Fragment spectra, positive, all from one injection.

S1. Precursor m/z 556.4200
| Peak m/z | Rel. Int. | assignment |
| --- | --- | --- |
| 522.3861 | 17 |  |
| 521.3822 | 48 | C31H53O6+ (loss of H2O + NH3) |
| 314.2766 | 20 |  |
| 313.2727 | 100 | C19H37O3+ |
| 283.1535 | 41 | C15H23O5+ |
| 227.1277 | 86 | C12H19O4+ |
| 163.1118 | 59 | C11H15O+ |
| 145.1015 | 17 | C11H13+ |
| 135.1168 | 37 | C10H15+ |
| 111.0805 | 35 | C7H11O+ |
| 95.0855 | 28 | C7H11+ |
| 89.0597 | 24 |  |
| 87.0440 | 28 | C4H7O2+ |
| 85.1014 | 17 | C6H13+ |
| 83.0856 | 18 | C6H11+ |
| 81.0701 | 24 | C6H9+ |
| 71.0857 | 23 | C5H11+ |
| 57.0703 | 32 | C4H9+ |
Call: C31H58NO7+; most likely C31H54O7 as [M+NH4]+. No structure assigned. Elutes at 331 s.

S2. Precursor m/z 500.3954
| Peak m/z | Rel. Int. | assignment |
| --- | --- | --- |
| 465.3570 | 10 | C28H49O5+ (loss of H2O + NH3) |
| 257.0290 | 22 |  |
| 227.1278 | 23 | C12H19O4+ |
| 210.1208 | 11 |  |
| 209.1172 | 95 | C12H17O3+ |
| 191.1066 | 39 | C12H15O2+ |
| 179.1067 | 14 | C11H15O2+ |
| 167.1067 | 34 | C10H15O2+ |
| 163.1118 | 19 | C11H15O+ |
| 149.0961 | 21 | C10H13O+ |
| 129.0545 | 26 | C6H9O3+ |
| 127.0753 | 15 | C7H11O2+ |
| 109.1012 | 11 | C8H13+ |
| 101.0598 | 37 | C5H9O2+ |
| 99.0440 | 11 | C5H7O2+ |
| 83.0493 | 27 | C5H7O+ |
| 81.0701 | 100 | C6H9+ |
| 55.0548 | 16 | C4H7+ |
Call: C28H54NO6+; most likely C28H50O6 as [M+NH4]+. No structure assigned. Elutes at 324 s.

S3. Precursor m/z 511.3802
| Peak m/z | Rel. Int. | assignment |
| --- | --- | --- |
| 203.1794 | 100 | C15H23+ |
| 201.1638 | 56 | C15H21+ |
| 189.1635 | 45 | C14H21+ |
| 187.1482 | 76 | C14H19+ |
| 175.1480 | 80 | C13H19+ |
| 161.1326 | 37 | C12H17+ |
| 147.1168 | 47 | C11H15+ |
| 133.1010 | 58 | C10H13+ |
| 133.0860 | 29 |  |
| 121.1012 | 41 |  |
| 119.0854 | 46 | C9H11+ |
| 109.1012 | 50 | C8H13+ |
| 107.0856 | 32 | C8H11+ |
| 95.0855 | 60 | C7H11+ |
| 89.0597 | 67 |  |
| 81.0699 | 38 | C6H9+ |
| 71.0859 | 36 | C5H11+ |
| 57.0703 | 31 | C4H9+ |
Call: Ion formula C33H51O4+; adduct and structure open. Likely class: Prenol lipids. Elutes at 329 s.

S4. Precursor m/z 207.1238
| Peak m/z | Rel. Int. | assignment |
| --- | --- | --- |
| 207.1240 | 29 | precursor |
| 166.1165 | 9 |  |
| 166.0975 | 27 | C8H12N3O+ (loss of C2H3N) |
| 165.1135 | 100 | C8H13N4+ (loss of C2H2O) |
| 149.0710 | 7 | C8H9N2O+ (loss of C2H6N2) |
| 148.0868 | 22 | C8H10N3+ (loss of C2H5NO) |
| 124.0869 | 22 | C6H10N3+ (loss of C4H5NO) |
| 115.9642 | 6 |  |
| 83.0605 | 17 | C4H7N2+ |
Call: Ion formula C10H15N4O+; adduct and structure open. Elutes at 328 s.

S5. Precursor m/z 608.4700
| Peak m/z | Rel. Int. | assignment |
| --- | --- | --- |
| 310.2814 | 19 |  |
| 309.2780 | 100 | C20H37O2+ |
| 133.0857 | 7 |  |
| 107.0854 | 5 | C8H11+ |
| 95.0856 | 7 | C7H11+ |
| 89.0598 | 16 |  |
| 87.0441 | 4 | C4H7O2+ |
| 83.0856 | 5 | C6H11+ |
| 81.0700 | 5 | C6H9+ |
| 71.0859 | 7 | C5H11+ |
| 59.0496 | 6 | C3H7O+ |
| 57.0704 | 8 | C4H9+ |
Call: C32H66NO9+; most likely C32H62O9 as [M+NH4]+. No structure assigned. Likely class: Fatty Acyls. Elutes at 321 s.
Structure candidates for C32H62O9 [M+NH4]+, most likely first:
- CCCCCCCCC=CCCCCCCCC(=O)OCCOCCOCCOCCOCCOCCOCCO (in silico) (17%)
- other (83%)

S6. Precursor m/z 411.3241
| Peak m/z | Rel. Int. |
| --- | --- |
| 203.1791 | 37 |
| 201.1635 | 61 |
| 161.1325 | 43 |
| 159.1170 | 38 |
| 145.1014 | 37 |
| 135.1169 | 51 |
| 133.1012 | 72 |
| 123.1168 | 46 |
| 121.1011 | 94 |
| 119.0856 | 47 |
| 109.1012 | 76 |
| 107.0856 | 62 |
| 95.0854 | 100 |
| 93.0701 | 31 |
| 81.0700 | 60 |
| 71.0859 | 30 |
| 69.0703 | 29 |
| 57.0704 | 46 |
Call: No annotation. Elutes at 319 s.

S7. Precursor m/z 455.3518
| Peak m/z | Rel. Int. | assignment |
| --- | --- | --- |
| 455.3526 | 30 | precursor |
| 437.3421 | 26 | C30H45O2+ (loss of H2O) |
| 395.3298 | 29 | C28H43O+ (loss of C2H4O2) |
| 237.1485 | 18 | C14H21O3+ |
| 227.1791 | 16 | C17H23+ |
| 217.1589 | 22 | C15H21O+ |
| 215.1431 | 22 | C15H19O+ |
| 191.1792 | 19 | C14H23+ |
| 187.1487 | 24 | C14H19+ |
| 177.1271 | 16 | C12H17O+ |
| 149.1323 | 18 | C11H17+ |
| 137.1324 | 100 | C10H17+ |
| 135.1167 | 21 | C10H15+ |
| 123.1168 | 46 | C9H15+ |
| 121.1011 | 28 |  |
| 109.1012 | 53 | C8H13+ |
| 95.0855 | 95 | C7H11+ |
| 81.0700 | 63 | C6H9+ |
Call: C30H47O3+; most likely C30H46O3 as [M+H]+. No structure assigned. Elutes at 326 s.

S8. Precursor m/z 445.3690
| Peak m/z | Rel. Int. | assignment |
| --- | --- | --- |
| 427.3587 | 21 | C29H47O2+ (loss of H2O) |
| 411.3254 | 100 | C28H43O2+ (loss of CH6O) |
| 315.2325 | 31 | C21H31O2+ |
| 227.1795 | 14 | C17H23+ |
| 203.1795 | 30 | C15H23+ |
| 201.1637 | 24 | C15H21+ |
| 175.1480 | 14 | C13H19+ |
| 161.1325 | 17 | C12H17+ |
| 159.1167 | 14 | C12H15+ |
| 147.1170 | 13 | C11H15+ |
| 135.1167 | 15 | C10H15+ |
| 133.1010 | 27 | C10H13+ |
| 121.1011 | 42 |  |
| 119.0854 | 23 | C9H11+ |
| 109.1012 | 31 | C8H13+ |
| 107.0855 | 23 | C8H11+ |
| 95.0855 | 38 | C7H11+ |
| 81.0701 | 19 | C6H9+ |
Call: Best ion formula, uncertain: C29H49O3+. Elutes at 317 s.

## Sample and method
Species: Homo sapiens
MS platform: Q Exactive
Method: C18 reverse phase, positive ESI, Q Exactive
Material: arm skin swab
Extract: ethanol-water (9:1)
Time: day 6
Tags: SEED, untargeted metabolomics, fecal
Accession: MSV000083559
